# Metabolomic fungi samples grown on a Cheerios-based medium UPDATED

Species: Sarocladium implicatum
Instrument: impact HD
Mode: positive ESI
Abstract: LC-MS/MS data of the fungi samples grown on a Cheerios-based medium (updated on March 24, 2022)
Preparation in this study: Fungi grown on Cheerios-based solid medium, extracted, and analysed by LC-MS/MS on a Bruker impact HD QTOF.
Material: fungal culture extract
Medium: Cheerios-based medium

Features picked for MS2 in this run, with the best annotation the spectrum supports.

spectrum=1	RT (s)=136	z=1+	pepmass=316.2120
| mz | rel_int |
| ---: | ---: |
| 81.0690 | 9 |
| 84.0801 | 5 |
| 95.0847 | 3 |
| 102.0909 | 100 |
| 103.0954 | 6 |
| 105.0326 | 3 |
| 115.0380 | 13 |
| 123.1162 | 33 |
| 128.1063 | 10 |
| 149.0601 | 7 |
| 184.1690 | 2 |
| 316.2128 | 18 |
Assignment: C16H30NO5+; most likely C16H29NO5 as [M+H]+. No structure assigned. Likely class: Fatty Acyls. Estimated probability 0.91.
Structure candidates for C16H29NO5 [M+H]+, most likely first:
- COC(=O)CCC(=O)OCCN1C(C)(C)CC(O)CC1(C)C 11%
- CC1(C)CC(OC(=O)CCCC(=O)O)CC(C)(C)N1CCO (in silico) 3%
- COC(=O)CCC(=O)OC1CC(C)(C)N(CCO)C(C)(C)C1 (in silico) 3%
- not listed 83%
Assigned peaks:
- 81.0690 = C6H9+
- 84.0801 = C5H10N+
- 102.0909 = C5H12NO+
- 115.0380 = C5H7O3+
- 123.1162 = C9H15+ loss of C7H15NO5
- 128.1063 = C7H14NO+ loss of C9H16O4
- 149.0601 = C9H9O2+ loss of C7H21NO3
- 316.2128 = C16H30NO5+ (precursor)

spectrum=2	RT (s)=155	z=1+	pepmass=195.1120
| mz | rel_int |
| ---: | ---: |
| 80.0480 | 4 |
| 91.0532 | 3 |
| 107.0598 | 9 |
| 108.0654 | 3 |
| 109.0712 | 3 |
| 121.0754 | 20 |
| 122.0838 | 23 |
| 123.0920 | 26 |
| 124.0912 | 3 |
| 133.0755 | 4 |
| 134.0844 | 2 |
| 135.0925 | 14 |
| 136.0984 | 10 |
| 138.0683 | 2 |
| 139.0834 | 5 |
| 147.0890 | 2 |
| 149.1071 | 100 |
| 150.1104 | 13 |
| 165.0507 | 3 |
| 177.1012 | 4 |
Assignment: C10H15N2O2+; most likely C10H14N2O2 as [M+H]+. No structure assigned. Estimated probability 0.96.
Structure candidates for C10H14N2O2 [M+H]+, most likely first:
- 4-(5,6-dimethylpyrazin-2-yl)butanoic acid, Cc1ncc(CCCC(=O)O)nc1C 10%
- Cc1cnc(C)c(CCCC(=O)O)n1 (in silico) 7%
- Cc1cnc(CCCC(=O)O)c(C)n1 (in silico) 4%
- not listed 79%
Assigned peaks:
- 107.0598 = C6H7N2+ loss of C4H8O2
- 121.0754 = C7H9N2+ loss of C3H6O2
- 122.0838 = C7H10N2+•
- 133.0755 = C8H9N2+ loss of C2H6O2
- 136.0984 = C8H12N2+•
- 149.1071 = C9H13N2+ loss of CH2O2
- 177.1012 = C10H13N2O+ loss of H2O

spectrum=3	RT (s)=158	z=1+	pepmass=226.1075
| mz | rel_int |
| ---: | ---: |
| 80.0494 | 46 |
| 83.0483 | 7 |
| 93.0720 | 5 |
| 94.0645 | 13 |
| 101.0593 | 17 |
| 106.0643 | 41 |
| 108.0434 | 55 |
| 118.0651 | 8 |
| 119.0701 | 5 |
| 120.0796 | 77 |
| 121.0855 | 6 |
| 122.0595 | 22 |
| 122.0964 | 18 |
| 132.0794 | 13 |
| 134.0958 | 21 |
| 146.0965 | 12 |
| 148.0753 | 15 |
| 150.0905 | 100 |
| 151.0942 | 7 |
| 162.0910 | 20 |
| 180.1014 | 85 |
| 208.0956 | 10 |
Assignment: C11H16NO4+; most likely C11H15NO4 as [M+H]+. No structure assigned. Estimated probability 0.99.
Assigned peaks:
- 80.0494 = C5H6N+ loss of C6H10O4
- 83.0483 = C5H7O+ loss of C6H9NO3
- 94.0645 = C6H8N+ loss of C5H8O4
- 101.0593 = C5H9O2+ loss of C6H7NO2
- 106.0643 = C7H8N+ loss of C4H8O4
- 108.0434 = C6H6NO+ loss of C5H10O3
- 118.0651 = C8H8N+ loss of C3H8O4
- 119.0701 = C5H11O3+ loss of C6H5NO
- 120.0796 = C8H10N+ loss of C3H6O4
- 122.0595 = C7H8NO+ loss of C4H8O3
- 122.0964 = C8H12N+ loss of C3H4O4
- 132.0794 = C9H10N+ loss of C2H6O4
- 134.0958 = C9H12N+ loss of C2H4O4
- 146.0965 = C10H12N+ loss of CH4O4
- 148.0753 = C9H10NO+ loss of C2H6O3
- 150.0905 = C9H12NO+ loss of C2H4O3
- 162.0910 = C10H12NO+ loss of CH2O2 + H2O
- 180.1014 = C10H14NO2+ loss of CH2O2
- 208.0956 = C11H14NO3+ loss of H2O

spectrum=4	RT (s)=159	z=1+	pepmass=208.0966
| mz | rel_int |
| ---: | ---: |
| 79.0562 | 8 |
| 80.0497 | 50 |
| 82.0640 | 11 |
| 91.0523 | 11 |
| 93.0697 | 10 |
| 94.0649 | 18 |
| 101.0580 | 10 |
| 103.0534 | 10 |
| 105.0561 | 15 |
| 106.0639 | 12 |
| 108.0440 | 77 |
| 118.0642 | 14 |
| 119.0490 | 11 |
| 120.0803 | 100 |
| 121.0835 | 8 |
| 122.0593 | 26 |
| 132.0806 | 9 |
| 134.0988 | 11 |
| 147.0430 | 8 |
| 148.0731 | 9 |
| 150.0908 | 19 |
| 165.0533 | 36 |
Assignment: The ion is C11H14NO3+. Estimated probability 0.98.
Assigned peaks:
- 80.0497 = C5H6N+ loss of C6H8O3
- 82.0640 = C5H8N+ loss of C6H6O3
- 93.0697 = C7H9+ loss of C4H5NO3
- 94.0649 = C6H8N+ loss of C5H6O3
- 103.0534 = C8H7+ loss of C3H7NO3
- 105.0561 = C7H7N+•
- 106.0639 = C7H8N+ loss of C4H6O3
- 108.0440 = C6H6NO+ loss of C5H8O2
- 118.0642 = C8H8N+ loss of C3H6O3
- 119.0490 = C8H7O+ loss of C3H7NO2
- 120.0803 = C8H10N+ loss of C3H4O3
- 122.0593 = C7H8NO+ loss of C4H6O2
- 132.0806 = C9H10N+ loss of C2H4O3
- 147.0430 = C9H7O2+ loss of C2H7NO
- 150.0908 = C9H12NO+ loss of C2H2O2
- 165.0533 = C9H9O3+ loss of C2H5N

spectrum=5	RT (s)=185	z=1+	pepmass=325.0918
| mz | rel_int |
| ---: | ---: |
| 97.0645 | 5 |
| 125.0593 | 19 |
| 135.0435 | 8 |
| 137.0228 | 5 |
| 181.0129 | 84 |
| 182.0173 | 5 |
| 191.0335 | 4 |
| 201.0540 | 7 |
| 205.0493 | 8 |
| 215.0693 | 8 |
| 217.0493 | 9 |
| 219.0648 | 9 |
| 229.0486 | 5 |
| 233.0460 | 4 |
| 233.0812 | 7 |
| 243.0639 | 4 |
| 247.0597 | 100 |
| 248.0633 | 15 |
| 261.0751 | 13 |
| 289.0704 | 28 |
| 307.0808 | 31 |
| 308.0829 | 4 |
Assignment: C15H17O8+; most likely C15H16O8 as [M+H]+. No structure assigned. Estimated probability 0.96.
Structure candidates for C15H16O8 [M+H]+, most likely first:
- CC1(C(O)CCC(=O)O)CC(=O)c2c(O)cc(C(=O)O)cc2O1 (in silico) 11%
- not listed 89%
Assigned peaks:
- 97.0645 = C6H9O+
- 125.0593 = C7H9O2+
- 135.0435 = C8H7O2+ loss of C7H10O6
- 137.0228 = C7H5O3+ loss of C8H12O5
- 181.0129 = C8H5O5+ loss of C7H12O3
- 191.0335 = C10H7O4+ loss of C5H10O4
- 201.0540 = C12H9O3+ loss of C3H8O5
- 205.0493 = C11H9O4+ loss of C4H8O4
- 215.0693 = C13H11O3+ loss of C2H6O5
- 217.0493 = C12H9O4+ loss of C3H8O4
- 219.0648 = C12H11O4+ loss of C3H6O4
- 229.0486 = C13H9O4+ loss of C2H8O4
- 233.0812 = C13H13O4+ loss of C2H4O4
- 243.0639 = C14H11O4+ loss of CH6O4
- 247.0597 = C13H11O5+ loss of C2H6O3
- 261.0751 = C14H13O5+ loss of CH2O2 + H2O
- 289.0704 = C15H13O6+ loss of 2 H2O
- 307.0808 = C15H15O7+ loss of H2O

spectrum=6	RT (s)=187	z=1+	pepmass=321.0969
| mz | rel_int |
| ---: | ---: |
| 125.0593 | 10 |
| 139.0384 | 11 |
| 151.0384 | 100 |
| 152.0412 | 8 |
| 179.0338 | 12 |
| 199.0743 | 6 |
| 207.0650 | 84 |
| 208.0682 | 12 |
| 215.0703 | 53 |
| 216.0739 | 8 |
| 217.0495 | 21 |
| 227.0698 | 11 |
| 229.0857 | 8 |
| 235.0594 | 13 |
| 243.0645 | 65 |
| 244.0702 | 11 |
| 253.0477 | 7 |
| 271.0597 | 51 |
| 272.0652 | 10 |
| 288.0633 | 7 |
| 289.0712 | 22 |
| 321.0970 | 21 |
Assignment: C16H17O7+; most likely C16H16O7 as [M+H]+. No structure assigned. Estimated probability 1.00.
Assigned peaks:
- 125.0593 = C7H9O2+ loss of C9H8O5
- 139.0384 = C7H7O3+ loss of C9H10O4
- 151.0384 = C8H7O3+ loss of C8H10O4
- 179.0338 = C9H7O4+ loss of C7H10O3
- 199.0743 = C13H11O2+ loss of C3H6O5
- 207.0650 = C11H11O4+ loss of C5H6O3
- 215.0703 = C13H11O3+ loss of C3H6O4
- 217.0495 = C12H9O4+ loss of C4H8O3
- 227.0698 = C14H11O3+ loss of C2H6O4
- 229.0857 = C14H13O3+ loss of C2H4O4
- 235.0594 = C12H11O5+ loss of C4H6O2
- 243.0645 = C14H11O4+ loss of C2H6O3
- 253.0477 = C15H9O4+ loss of CH8O3
- 271.0597 = C15H11O5+ loss of CH6O2
- 289.0712 = C15H13O6+ loss of CH4O
- 321.0970 = C16H17O7+ (precursor)

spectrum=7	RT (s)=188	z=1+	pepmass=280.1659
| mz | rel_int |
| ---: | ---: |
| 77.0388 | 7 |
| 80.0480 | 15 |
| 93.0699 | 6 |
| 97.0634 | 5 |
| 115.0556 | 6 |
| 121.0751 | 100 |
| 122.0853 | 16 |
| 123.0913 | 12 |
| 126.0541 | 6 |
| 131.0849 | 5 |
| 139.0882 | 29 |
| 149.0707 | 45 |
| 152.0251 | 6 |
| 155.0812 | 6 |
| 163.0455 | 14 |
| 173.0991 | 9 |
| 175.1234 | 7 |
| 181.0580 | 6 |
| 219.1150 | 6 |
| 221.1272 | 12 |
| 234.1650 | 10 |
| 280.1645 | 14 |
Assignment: C14H22N3O3+; most likely C14H21N3O3 as [M+H]+. No structure assigned. Likely class: Carboxylic acids and derivatives. Estimated probability 0.94.
Structure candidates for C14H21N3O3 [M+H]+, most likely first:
- Cc1nc(C)c(C(=O)NC(CC(C)C)C(=O)O)nc1C 6%
- CCC(C)C(NC(=O)c1nc(C)c(C)nc1C)C(=O)O 4%
- not listed 90%
Assigned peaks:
- 77.0388 = C6H5+
- 80.0480 = C5H6N+
- 93.0699 = C7H9+ loss of C7H13N3O3
- 121.0751 = C7H9N2+ loss of C7H13NO3
- 126.0541 = C6H8NO2+ loss of C8H14N2O
- 131.0849 = C10H11+ loss of C4H11N3O3
- 149.0707 = C8H9N2O+ loss of C6H13NO2
- 155.0812 = C7H11N2O2+ loss of C7H11NO
- 175.1234 = C11H15N2+ loss of C3H7NO3
- 221.1272 = C12H17N2O2+ loss of C2H5NO
- 280.1645 = C14H22N3O3+ (precursor)

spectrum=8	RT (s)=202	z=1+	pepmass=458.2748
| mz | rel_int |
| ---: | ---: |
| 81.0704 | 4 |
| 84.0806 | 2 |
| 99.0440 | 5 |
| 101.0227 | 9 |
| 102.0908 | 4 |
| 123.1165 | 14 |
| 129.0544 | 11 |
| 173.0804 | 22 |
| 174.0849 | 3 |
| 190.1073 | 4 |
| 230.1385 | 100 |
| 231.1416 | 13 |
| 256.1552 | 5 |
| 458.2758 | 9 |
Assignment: C23H40NO8+; most likely C23H39NO8 as [M+H]+. No structure assigned. Likely class: Carboxylic acids and derivatives. Estimated probability 0.93.
Structure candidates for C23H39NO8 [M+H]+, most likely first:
- CCOC(=O)CCC(=O)OCCN1C(C)(C)CC(OC(=O)CCC(=O)OCC)CC1(C)C (in silico) 22%
- not listed 78%
Assigned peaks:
- 99.0440 = C5H7O2+
- 101.0227 = C4H5O3+
- 123.1165 = C9H15+
- 129.0544 = C6H9O3+
- 173.0804 = C8H13O4+
- 230.1385 = C11H20NO4+
- 256.1552 = C13H22NO4+
- 458.2758 = C23H40NO8+ (precursor)

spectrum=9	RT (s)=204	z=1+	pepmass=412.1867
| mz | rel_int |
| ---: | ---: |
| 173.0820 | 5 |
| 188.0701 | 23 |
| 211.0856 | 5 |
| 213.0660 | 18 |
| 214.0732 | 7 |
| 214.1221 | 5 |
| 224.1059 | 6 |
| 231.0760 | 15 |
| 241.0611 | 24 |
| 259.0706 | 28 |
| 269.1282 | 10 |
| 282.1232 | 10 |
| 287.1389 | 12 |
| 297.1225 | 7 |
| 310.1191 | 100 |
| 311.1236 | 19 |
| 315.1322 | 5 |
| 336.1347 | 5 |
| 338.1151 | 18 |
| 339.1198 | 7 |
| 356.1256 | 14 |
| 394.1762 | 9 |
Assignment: C22H26N3O5+; most likely C22H25N3O5 as [M+H]+. No structure assigned. Estimated probability 0.99.
Structure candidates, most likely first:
- 12,13-dihydroxyfumitremorgin C, COc1ccc2c3c([nH]c2c1)C(C=C(C)C)N1C(=O)C2CCCN2C(=O)C1(O)C3O as [M+H]+ 23%
- 12beta-hydroxyverruculogen TR-2, COc1ccc2c3c([nH]c2c1)C(CC(C)(C)O)N1C(=O)C2CCCN2C(=O)C1(O)C3O as [M+H-H2O]+ 4%
- COc1ccc2c3c([nH]c2c1)C(CC(C)(C)O)N1C(=O)C2CCCN2C(=O)C1=C3O as [M+H]+ (in silico) 3%
- not listed 70%
Assigned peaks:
- 188.0701 = C11H10NO2+
- 211.0856 = C13H11N2O+
- 213.0660 = C12H9N2O2+ loss of C10H17NO3
- 214.1221 = C14H16NO+ loss of C8H10N2O4
- 224.1059 = C15H14NO+ loss of C7H12N2O4
- 231.0760 = C12H11N2O3+ loss of C10H15NO2
- 241.0611 = C13H9N2O3+ loss of C9H17NO2
- 259.0706 = C13H11N2O4+ loss of C9H15NO
- 269.1282 = C16H17N2O2+ loss of C6H9NO3
- 282.1232 = C16H16N3O2+ loss of C6H10O3
- 287.1389 = C16H19N2O3+ loss of C6H7NO2
- 297.1225 = C17H17N2O3+ loss of C5H9NO2
- 315.1322 = C17H19N2O4+ loss of C5H7NO
- 338.1151 = C20H18O5+•
- 356.1256 = C18H18N3O5+ loss of C4H8
- 394.1762 = C22H24N3O4+ loss of H2O

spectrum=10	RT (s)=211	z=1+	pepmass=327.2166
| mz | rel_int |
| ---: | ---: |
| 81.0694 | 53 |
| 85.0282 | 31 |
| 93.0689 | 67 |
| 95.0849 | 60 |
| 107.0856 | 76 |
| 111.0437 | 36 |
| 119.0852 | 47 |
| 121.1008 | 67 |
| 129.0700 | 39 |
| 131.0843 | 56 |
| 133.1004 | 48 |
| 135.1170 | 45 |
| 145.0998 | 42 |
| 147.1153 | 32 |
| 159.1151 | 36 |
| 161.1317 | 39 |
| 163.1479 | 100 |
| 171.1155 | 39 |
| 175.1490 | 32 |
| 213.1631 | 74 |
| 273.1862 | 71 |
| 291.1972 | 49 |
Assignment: C18H31O5+; most likely C18H30O5 as [M+H]+. No structure assigned. Estimated probability 0.91.
Structure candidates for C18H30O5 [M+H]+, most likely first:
- CC1C(O)C=C2CCCCC2C1CCC(O)CC(O)CC(=O)O 12%
- 3,5-dihydroxy-12-(6-methyloxan-2-yl)dodeca-6,9-dienoic acid, CC1CCCC(CCC=CCC=CC(O)CC(O)CC(=O)O)O1 5%
- not listed 83%
Assigned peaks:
- 81.0694 = C6H9+
- 85.0282 = C4H5O2+
- 93.0689 = C7H9+
- 95.0849 = C7H11+
- 107.0856 = C8H11+
- 111.0437 = C6H7O2+
- 119.0852 = C9H11+
- 121.1008 = C9H13+
- 129.0700 = C10H9+ loss of C8H22O5
- 131.0843 = C10H11+ loss of C8H20O5
- 133.1004 = C10H13+ loss of C8H18O5
- 135.1170 = C10H15+ loss of C8H16O5
- 145.0998 = C11H13+ loss of C7H18O5
- 147.1153 = C11H15+ loss of C7H16O5
- 159.1151 = C12H15+ loss of C6H16O5
- 161.1317 = C12H17+ loss of C6H14O5
- 163.1479 = C12H19+ loss of C6H12O5
- 171.1155 = C13H15+ loss of C5H16O5
- 213.1631 = C16H21+ loss of C2H10O5

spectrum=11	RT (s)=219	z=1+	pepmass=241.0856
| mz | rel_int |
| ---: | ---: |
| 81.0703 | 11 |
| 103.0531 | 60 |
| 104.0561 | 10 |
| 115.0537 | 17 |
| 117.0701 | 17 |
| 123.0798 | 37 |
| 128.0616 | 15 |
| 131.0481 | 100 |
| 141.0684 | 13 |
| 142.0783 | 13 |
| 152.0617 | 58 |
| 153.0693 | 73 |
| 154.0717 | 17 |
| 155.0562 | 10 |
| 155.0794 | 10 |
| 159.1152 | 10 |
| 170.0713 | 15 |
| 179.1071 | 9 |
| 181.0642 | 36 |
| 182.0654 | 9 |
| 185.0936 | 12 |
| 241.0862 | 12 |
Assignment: C15H13O3+; most likely C15H12O3 as [M+H]+. No structure assigned. Estimated probability 0.72.
Assigned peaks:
- 103.0531 = C8H7+ loss of C7H6O3
- 115.0537 = C9H7+ loss of C6H6O3
- 117.0701 = C9H9+ loss of C6H4O3
- 128.0616 = C10H8+•
- 131.0481 = C9H7O+ loss of C6H6O2
- 141.0684 = C11H9+ loss of C4H4O3
- 142.0783 = C11H10+•
- 152.0617 = C12H8+•
- 153.0693 = C12H9+ loss of C3H4O3
- 170.0713 = C12H10O+•
- 181.0642 = C13H9O+ loss of C2H4O2
- 241.0862 = C15H13O3+ (precursor)

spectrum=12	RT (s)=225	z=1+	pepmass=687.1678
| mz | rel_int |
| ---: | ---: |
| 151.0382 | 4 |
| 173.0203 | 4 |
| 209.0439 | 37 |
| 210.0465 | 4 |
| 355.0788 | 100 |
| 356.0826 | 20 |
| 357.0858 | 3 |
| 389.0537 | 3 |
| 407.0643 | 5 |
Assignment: The ion is C34H32NaO14+. Likely class: Benzene and substituted derivatives. Estimated probability 0.98.
Assigned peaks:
- 151.0382 = C8H7O3+
- 209.0439 = C10H9O5+

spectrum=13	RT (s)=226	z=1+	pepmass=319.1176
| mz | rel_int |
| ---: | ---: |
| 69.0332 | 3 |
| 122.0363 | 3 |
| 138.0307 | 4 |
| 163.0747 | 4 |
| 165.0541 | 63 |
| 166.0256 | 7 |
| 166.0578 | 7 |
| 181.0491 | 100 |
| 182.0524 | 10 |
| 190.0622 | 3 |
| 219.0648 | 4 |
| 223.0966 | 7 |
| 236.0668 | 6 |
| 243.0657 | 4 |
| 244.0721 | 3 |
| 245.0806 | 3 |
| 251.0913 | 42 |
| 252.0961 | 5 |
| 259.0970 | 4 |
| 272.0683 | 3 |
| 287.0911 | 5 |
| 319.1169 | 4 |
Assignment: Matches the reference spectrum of Dechlorogriseofulvin. Formula C17H18O6, ion [M+H]+, structure COC1=CC(=O)CC(C)C12Oc1cc(OC)cc(OC)c1C2=O. A positional isomer or stereoisomer could give the same spectrum.
Assigned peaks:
- 163.0747 = C10H11O2+ loss of C7H8O4
- 165.0541 = C9H9O3+ loss of C8H10O3
- 181.0491 = C9H9O4+ loss of C8H10O2
- 219.0648 = C12H11O4+ loss of C5H8O2
- 223.0966 = C12H15O4+ loss of C5H4O2
- 243.0657 = C14H11O4+ loss of C3H8O2
- 245.0806 = C14H13O4+ loss of C3H6O2
- 251.0913 = C13H15O5+ loss of C4H4O
- 259.0970 = C15H15O4+ loss of C2H4O2
- 287.0911 = C16H15O5+ loss of CH4O
- 319.1169 = C17H19O6+ (precursor)

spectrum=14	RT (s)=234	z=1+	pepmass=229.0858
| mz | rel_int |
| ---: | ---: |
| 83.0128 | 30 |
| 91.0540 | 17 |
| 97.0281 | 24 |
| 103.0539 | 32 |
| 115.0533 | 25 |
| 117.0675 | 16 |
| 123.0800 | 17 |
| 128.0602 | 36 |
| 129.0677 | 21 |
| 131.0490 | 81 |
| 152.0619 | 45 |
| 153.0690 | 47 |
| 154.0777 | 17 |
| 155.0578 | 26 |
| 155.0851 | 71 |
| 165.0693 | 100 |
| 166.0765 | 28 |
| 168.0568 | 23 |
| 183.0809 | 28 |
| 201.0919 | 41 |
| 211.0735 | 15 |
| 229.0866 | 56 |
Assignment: The ion is C14H13O3+. Estimated probability 1.00.
Assigned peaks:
- 83.0128 = C4H3O2+ loss of C10H10O
- 91.0540 = C7H7+ loss of C7H6O3
- 97.0281 = C5H5O2+ loss of C9H8O
- 103.0539 = C8H7+ loss of C6H6O3
- 115.0533 = C9H7+ loss of C5H6O3
- 131.0490 = C9H7O+ loss of C5H6O2
- 152.0619 = C12H8+•
- 153.0690 = C12H9+ loss of C2H4O3
- 154.0777 = C12H10+•
- 155.0851 = C12H11+ loss of C2H2O3
- 165.0693 = C13H9+ loss of CH2O2 + H2O
- 166.0765 = C13H10+•
- 168.0568 = C12H8O+•
- 183.0809 = C13H11O+ loss of CH2O2
- 211.0735 = C14H11O2+ loss of H2O
- 229.0866 = C14H13O3+ (precursor)

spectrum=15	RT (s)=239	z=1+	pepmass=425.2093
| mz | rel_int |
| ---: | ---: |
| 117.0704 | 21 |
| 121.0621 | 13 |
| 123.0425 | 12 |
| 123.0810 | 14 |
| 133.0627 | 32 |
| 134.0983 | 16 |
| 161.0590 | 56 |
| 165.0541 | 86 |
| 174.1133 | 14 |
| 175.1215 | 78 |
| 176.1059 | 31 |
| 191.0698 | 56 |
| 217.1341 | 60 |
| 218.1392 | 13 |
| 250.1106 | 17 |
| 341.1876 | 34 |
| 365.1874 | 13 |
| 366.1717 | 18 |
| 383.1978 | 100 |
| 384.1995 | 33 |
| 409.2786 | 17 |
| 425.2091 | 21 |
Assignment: Tentative: Brasiliamide D (C24H28N2O5, [M+H]+), COc1cc(CC2CN(C(C)=O)C(Cc3ccccc3)CN2C(C)=O)cc2c1OCO2, or a close isomer.
Assigned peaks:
- 117.0704 = C9H9+
- 161.0590 = C10H9O2+
- 165.0541 = C9H9O3+
- 174.1133 = C11H14N2+•
- 175.1215 = C11H15N2+
- 176.1059 = C11H14NO+
- 191.0698 = C11H11O3+
- 217.1341 = C13H17N2O+
- 250.1106 = C16H14N2O+•
- 365.1874 = C22H25N2O3+ loss of C2H4O2
- 383.1978 = C22H27N2O4+ loss of C2H2O
- 425.2091 = C24H29N2O5+ (precursor)

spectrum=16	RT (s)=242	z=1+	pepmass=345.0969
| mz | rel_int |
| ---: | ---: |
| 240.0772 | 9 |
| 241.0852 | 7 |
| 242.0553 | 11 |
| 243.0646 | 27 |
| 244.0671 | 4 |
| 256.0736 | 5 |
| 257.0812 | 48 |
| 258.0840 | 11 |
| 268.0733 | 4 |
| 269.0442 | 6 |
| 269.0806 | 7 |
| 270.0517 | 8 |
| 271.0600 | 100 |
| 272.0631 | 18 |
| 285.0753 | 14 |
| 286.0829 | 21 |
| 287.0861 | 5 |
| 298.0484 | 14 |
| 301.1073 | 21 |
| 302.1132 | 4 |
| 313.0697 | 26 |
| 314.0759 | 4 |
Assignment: [M+H]+ of Trypacidin (C18H16O7); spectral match. COC(=O)C1=CC(=O)C=C(OC)C12Oc1cc(C)cc(OC)c1C2=O.
Assigned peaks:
- 241.0852 = C15H13O3+ loss of C3H4O4
- 242.0553 = C14H10O4+•
- 243.0646 = C14H11O4+ loss of C4H6O3
- 257.0812 = C15H13O4+ loss of C3H4O3
- 269.0442 = C15H9O5+ loss of C3H8O2
- 269.0806 = C16H13O4+ loss of C2H4O3
- 271.0600 = C15H11O5+ loss of C3H6O2
- 285.0753 = C16H13O5+ (piece *C1=CC(=O)C=C(OC)C12Oc1cc(C)cc(OC)c1C2=O)
- 286.0829 = C16H14O5+•
- 298.0484 = C16H10O6+•
- 301.1073 = C17H17O5+ loss of CO2
- 313.0697 = C17H13O6+ loss of CH4O

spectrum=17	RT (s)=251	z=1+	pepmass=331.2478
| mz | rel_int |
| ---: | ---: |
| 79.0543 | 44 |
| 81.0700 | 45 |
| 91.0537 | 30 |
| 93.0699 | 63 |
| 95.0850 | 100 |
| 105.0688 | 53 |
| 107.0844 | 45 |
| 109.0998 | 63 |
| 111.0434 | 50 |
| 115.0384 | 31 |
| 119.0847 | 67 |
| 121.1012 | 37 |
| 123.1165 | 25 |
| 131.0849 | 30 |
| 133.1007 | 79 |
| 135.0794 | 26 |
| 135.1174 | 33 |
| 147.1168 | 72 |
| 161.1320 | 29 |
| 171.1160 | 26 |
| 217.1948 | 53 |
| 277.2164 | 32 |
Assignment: C18H35O5+; most likely C18H34O5 as [M+H]+. No structure assigned. Estimated probability 0.92.
Assigned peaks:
- 79.0543 = C6H7+
- 81.0700 = C6H9+
- 91.0537 = C7H7+
- 93.0699 = C7H9+
- 95.0850 = C7H11+
- 105.0688 = C8H9+
- 107.0844 = C8H11+
- 109.0998 = C8H13+
- 111.0434 = C6H7O2+
- 115.0384 = C5H7O3+
- 119.0847 = C9H11+
- 121.1012 = C9H13+
- 123.1165 = C9H15+
- 131.0849 = C10H11+
- 133.1007 = C10H13+ loss of C8H22O5
- 135.0794 = C9H11O+ loss of C9H24O4
- 135.1174 = C10H15+ loss of C8H20O5
- 147.1168 = C11H15+ loss of C7H20O5
- 161.1320 = C12H17+ loss of C6H18O5
- 171.1160 = C13H15+ loss of C5H20O5
- 217.1948 = C16H25+ loss of C2H10O5
- 277.2164 = C18H29O2+ loss of 3 H2O

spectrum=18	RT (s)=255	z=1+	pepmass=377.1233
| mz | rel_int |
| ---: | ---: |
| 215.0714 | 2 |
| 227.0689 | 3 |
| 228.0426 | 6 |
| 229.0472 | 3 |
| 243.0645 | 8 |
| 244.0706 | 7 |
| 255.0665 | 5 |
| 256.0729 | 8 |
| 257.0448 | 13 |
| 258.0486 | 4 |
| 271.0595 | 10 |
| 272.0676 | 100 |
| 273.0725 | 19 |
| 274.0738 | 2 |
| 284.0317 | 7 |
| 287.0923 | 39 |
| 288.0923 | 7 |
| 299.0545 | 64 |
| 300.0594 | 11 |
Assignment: Level 3: related to the [M+H]+ ion of methyl asterrate, COC(=O)c1cc(O)cc(OC)c1Oc1cc(C)cc(O)c1C(=O)OC, with +CH2 (+14.0157 Da). Likely C19H20O8, observed as [M+H]+. Likely change: one more CH2 (methylated form or homolog).
Assigned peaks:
- 227.0689 = C14H11O3+ loss of C5H10O5
- 229.0472 = C13H9O4+ loss of C6H12O4
- 243.0645 = C14H11O4+ loss of C5H10O4
- 257.0448 = C14H9O5+ loss of C5H12O3
- 271.0595 = C15H11O5+ loss of C4H10O3
- 272.0676 = C15H12O5+•
- 287.0923 = C16H15O5+ loss of C3H6O3
- 299.0545 = C16H11O6+ loss of C3H10O2

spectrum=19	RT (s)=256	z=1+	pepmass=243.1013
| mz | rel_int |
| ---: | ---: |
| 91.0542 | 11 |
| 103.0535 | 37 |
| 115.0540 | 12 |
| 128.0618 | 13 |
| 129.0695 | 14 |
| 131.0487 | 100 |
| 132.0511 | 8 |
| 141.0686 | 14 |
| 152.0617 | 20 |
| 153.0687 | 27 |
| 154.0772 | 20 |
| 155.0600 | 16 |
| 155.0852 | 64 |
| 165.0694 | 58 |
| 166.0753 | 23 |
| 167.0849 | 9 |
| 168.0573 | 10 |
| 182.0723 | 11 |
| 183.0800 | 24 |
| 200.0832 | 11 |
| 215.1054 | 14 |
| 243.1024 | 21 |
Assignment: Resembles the [M+H]+ spectrum of Desmethoxyyangonin (COc1cc(C=Cc2ccccc2)oc(=O)c1, m/z 229.0859); the precursor differs by +CH2. Formula C15H14O3, [M+H]+. Likely change: one more CH2 (methylated form or homolog). Treat the relationship as a lead only.
Assigned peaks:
- 91.0542 = C7H7+ loss of C8H8O3
- 103.0535 = C8H7+ loss of C7H8O3
- 115.0540 = C9H7+ loss of C6H8O3
- 128.0618 = C10H8+•
- 129.0695 = C10H9+ loss of C5H6O3
- 131.0487 = C9H7O+ loss of C6H8O2
- 141.0686 = C11H9+ loss of C4H6O3
- 152.0617 = C12H8+•
- 153.0687 = C12H9+ loss of C3H6O3
- 154.0772 = C12H10+•
- 155.0852 = C12H11+ loss of C3H4O3
- 165.0694 = C13H9+ loss of C2H6O3
- 167.0849 = C13H11+ loss of C2H4O3
- 182.0723 = C13H10O+•
- 183.0800 = C13H11O+ loss of C2H4O2
- 200.0832 = C13H12O2+•
- 215.1054 = C14H15O2+ loss of CO
- 243.1024 = C15H15O3+ (precursor)

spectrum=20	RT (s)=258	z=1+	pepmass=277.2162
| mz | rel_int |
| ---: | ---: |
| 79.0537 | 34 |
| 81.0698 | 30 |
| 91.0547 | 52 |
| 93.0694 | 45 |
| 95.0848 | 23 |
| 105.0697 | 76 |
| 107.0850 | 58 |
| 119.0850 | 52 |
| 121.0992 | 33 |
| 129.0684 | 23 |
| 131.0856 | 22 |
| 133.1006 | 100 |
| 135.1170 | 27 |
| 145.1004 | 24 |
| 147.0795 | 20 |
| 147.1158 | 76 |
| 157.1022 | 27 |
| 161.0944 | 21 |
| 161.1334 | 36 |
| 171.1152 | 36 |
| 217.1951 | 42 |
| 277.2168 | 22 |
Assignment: The ion is C18H29O2+. Estimated probability 1.00.
Assigned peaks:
- 79.0537 = C6H7+ loss of C12H22O2
- 81.0698 = C6H9+ loss of C12H20O2
- 91.0547 = C7H7+ loss of C11H22O2
- 93.0694 = C7H9+ loss of C11H20O2
- 95.0848 = C7H11+ loss of C11H18O2
- 105.0697 = C8H9+ loss of C10H20O2
- 107.0850 = C8H11+ loss of C10H18O2
- 119.0850 = C9H11+ loss of C9H18O2
- 129.0684 = C10H9+ loss of C8H20O2
- 131.0856 = C10H11+ loss of C8H18O2
- 133.1006 = C10H13+ loss of C8H16O2
- 135.1170 = C10H15+ loss of C8H14O2
- 145.1004 = C11H13+ loss of C7H16O2
- 147.0795 = C10H11O+ loss of C8H18O
- 147.1158 = C11H15+ loss of C7H14O2
- 161.0944 = C11H13O+ loss of C7H16O
- 217.1951 = C16H25+ loss of C2H4O2
- 277.2168 = C18H29O2+ (precursor)

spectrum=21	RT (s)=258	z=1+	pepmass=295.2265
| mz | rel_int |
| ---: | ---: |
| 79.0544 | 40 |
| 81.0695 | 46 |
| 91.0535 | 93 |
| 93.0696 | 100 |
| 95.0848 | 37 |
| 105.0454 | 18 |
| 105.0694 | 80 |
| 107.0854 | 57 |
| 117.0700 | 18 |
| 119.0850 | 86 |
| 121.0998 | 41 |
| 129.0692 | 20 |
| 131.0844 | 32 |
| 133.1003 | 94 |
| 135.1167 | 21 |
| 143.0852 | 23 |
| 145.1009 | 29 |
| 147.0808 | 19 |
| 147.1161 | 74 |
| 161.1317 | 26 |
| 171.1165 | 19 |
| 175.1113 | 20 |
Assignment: The ion is C18H31O3+. Estimated probability 1.00.
Assigned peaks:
- 79.0544 = C6H7+
- 81.0695 = C6H9+
- 91.0535 = C7H7+
- 93.0696 = C7H9+
- 95.0848 = C7H11+
- 105.0694 = C8H9+ loss of C10H22O3
- 107.0854 = C8H11+ loss of C10H20O3
- 117.0700 = C9H9+ loss of C9H22O3
- 119.0850 = C9H11+ loss of C9H20O3
- 121.0998 = C9H13+ loss of C9H18O3
- 129.0692 = C10H9+ loss of C8H22O3
- 131.0844 = C10H11+ loss of C8H20O3
- 133.1003 = C10H13+ loss of C8H18O3
- 135.1167 = C10H15+ loss of C8H16O3
- 143.0852 = C11H11+ loss of C7H20O3
- 145.1009 = C11H13+ loss of C7H18O3
- 147.0808 = C10H11O+ loss of C8H20O2
- 147.1161 = C11H15+ loss of C7H16O3
- 161.1317 = C12H17+ loss of C6H14O3

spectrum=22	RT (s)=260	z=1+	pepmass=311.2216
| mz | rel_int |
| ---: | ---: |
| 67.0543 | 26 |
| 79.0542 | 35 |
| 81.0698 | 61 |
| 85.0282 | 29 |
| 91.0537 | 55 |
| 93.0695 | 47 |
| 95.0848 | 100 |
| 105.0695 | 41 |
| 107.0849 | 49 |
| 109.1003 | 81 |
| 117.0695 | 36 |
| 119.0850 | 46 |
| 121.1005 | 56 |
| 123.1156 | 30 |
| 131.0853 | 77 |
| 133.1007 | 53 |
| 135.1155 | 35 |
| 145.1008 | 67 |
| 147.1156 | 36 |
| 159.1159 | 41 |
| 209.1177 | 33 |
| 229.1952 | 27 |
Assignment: The ion is C18H31O4+. Estimated probability 1.00.
Assigned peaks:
- 67.0543 = C5H7+
- 79.0542 = C6H7+
- 81.0698 = C6H9+
- 85.0282 = C4H5O2+
- 91.0537 = C7H7+
- 93.0695 = C7H9+
- 95.0848 = C7H11+
- 105.0695 = C8H9+
- 107.0849 = C8H11+
- 109.1003 = C8H13+
- 117.0695 = C9H9+ loss of C9H22O4
- 119.0850 = C9H11+ loss of C9H20O4
- 121.1005 = C9H13+ loss of C9H18O4
- 123.1156 = C9H15+ loss of C9H16O4
- 131.0853 = C10H11+ loss of C8H20O4
- 133.1007 = C10H13+ loss of C8H18O4
- 135.1155 = C10H15+ loss of C8H16O4
- 145.1008 = C11H13+ loss of C7H18O4
- 147.1156 = C11H15+ loss of C7H16O4
- 159.1159 = C12H15+ loss of C6H16O4
- 209.1177 = C12H17O3+ loss of C6H14O
- 229.1952 = C17H25+ loss of CH6O4

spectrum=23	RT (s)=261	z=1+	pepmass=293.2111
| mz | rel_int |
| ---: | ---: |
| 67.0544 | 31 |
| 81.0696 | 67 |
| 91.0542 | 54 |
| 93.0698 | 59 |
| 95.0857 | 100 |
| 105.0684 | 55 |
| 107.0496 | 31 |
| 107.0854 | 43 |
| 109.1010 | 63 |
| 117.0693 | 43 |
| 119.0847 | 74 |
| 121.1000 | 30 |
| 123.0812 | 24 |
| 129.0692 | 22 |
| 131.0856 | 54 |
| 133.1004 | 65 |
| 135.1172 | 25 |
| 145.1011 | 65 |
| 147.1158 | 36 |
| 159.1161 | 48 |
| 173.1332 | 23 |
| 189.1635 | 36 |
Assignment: Best ion formula, uncertain: C18H29O3+. Estimated probability 0.80.
Assigned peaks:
- 67.0544 = C5H7+
- 81.0696 = C6H9+
- 91.0542 = C7H7+
- 93.0698 = C7H9+
- 95.0857 = C7H11+ loss of C11H18O3
- 105.0684 = C8H9+ loss of C10H20O3
- 107.0496 = C7H7O+ loss of C11H22O2
- 107.0854 = C8H11+ loss of C10H18O3
- 109.1010 = C8H13+ loss of C10H16O3
- 117.0693 = C9H9+ loss of C9H20O3
- 119.0847 = C9H11+ loss of C9H18O3
- 121.1000 = C9H13+ loss of C9H16O3
- 129.0692 = C10H9+ loss of C8H20O3
- 131.0856 = C10H11+ loss of C8H18O3
- 133.1004 = C10H13+ loss of C8H16O3
- 135.1172 = C10H15+ loss of C8H14O3
- 145.1011 = C11H13+ loss of C7H16O3
- 147.1158 = C11H15+ loss of C7H14O3
- 159.1161 = C12H15+ loss of C6H14O3
- 173.1332 = C13H17+ loss of C5H12O3
- 189.1635 = C14H21+ loss of C4H8O3

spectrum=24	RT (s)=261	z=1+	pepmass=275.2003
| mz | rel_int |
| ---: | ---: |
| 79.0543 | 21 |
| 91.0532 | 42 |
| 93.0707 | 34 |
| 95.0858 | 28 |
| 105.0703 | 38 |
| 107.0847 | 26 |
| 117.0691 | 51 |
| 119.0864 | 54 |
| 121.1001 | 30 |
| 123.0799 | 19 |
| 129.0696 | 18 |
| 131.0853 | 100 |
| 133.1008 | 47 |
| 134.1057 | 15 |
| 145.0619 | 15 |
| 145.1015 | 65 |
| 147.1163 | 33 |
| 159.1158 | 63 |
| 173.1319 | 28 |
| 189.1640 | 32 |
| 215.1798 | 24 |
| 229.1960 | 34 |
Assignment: The ion is C18H27O2+. May be an in-source fragment. Estimated probability 1.00.
Assigned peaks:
- 79.0543 = C6H7+ loss of C12H20O2
- 91.0532 = C7H7+ loss of C11H20O2
- 93.0707 = C7H9+ loss of C11H18O2
- 95.0858 = C7H11+ loss of C11H16O2
- 105.0703 = C8H9+ loss of C10H18O2
- 107.0847 = C8H11+ loss of C10H16O2
- 117.0691 = C9H9+ loss of C9H18O2
- 121.1001 = C9H13+ loss of C9H14O2
- 129.0696 = C10H9+ loss of C8H18O2
- 131.0853 = C10H11+ loss of C8H16O2
- 133.1008 = C10H13+ loss of C8H14O2
- 145.1015 = C11H13+ loss of C7H14O2
- 147.1163 = C11H15+ loss of C7H12O2
- 159.1158 = C12H15+ loss of C6H12O2
- 173.1319 = C13H17+ loss of C5H10O2
- 189.1640 = C14H21+ loss of C4H6O2
- 215.1798 = C16H23+ loss of C2H4O2
- 229.1960 = C17H25+ loss of CH2O2

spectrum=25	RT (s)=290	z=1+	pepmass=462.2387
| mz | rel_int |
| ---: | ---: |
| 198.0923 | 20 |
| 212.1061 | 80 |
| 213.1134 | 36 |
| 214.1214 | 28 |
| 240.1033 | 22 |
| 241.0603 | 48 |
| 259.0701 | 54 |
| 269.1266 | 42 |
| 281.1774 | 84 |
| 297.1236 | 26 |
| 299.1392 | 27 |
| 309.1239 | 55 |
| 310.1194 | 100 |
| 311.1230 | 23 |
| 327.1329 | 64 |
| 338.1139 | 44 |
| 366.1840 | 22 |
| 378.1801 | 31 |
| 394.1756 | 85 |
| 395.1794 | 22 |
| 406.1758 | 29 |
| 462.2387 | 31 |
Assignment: C27H32N3O4+; most likely C27H31N3O4 as [M+H]+. No structure assigned. Estimated probability 0.94.
Structure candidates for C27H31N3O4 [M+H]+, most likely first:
- COc1ccc2c3c(n(CC=C(C)C)c2c1)C(C=C(C)C)N1C(=O)C2CCCN2C(=O)C1=C3O (in silico) 7%
- COc1ccc2c3c(n(C(C)=C(C)C)c2c1)C(C=C(C)C)N1C(=O)C2CCCN2C(=O)C1C3=O (in silico) 3%
- not listed 90%
Assigned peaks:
- 212.1061 = C14H14NO+
- 213.1134 = C14H15NO+•
- 214.1214 = C14H16NO+
- 241.0603 = C13H9N2O3+
- 259.0701 = C13H11N2O4+
- 269.1266 = C16H17N2O2+ loss of C11H15NO2
- 281.1774 = C19H23NO+•
- 297.1236 = C17H17N2O3+ loss of C10H15NO
- 299.1392 = C17H19N2O3+ loss of C10H13NO
- 309.1239 = C18H17N2O3+ loss of C9H15NO
- 327.1329 = C18H19N2O4+ loss of C9H13N
- 338.1139 = C18H16N3O4+ loss of C9H16
- 366.1840 = C26H24NO+ loss of CH8N2O3
- 378.1801 = C22H24N3O3+ loss of C5H8O
- 394.1756 = C22H24N3O4+ loss of C5H8
- 406.1758 = C23H24N3O4+ loss of C4H8
- 462.2387 = C27H32N3O4+ (precursor)
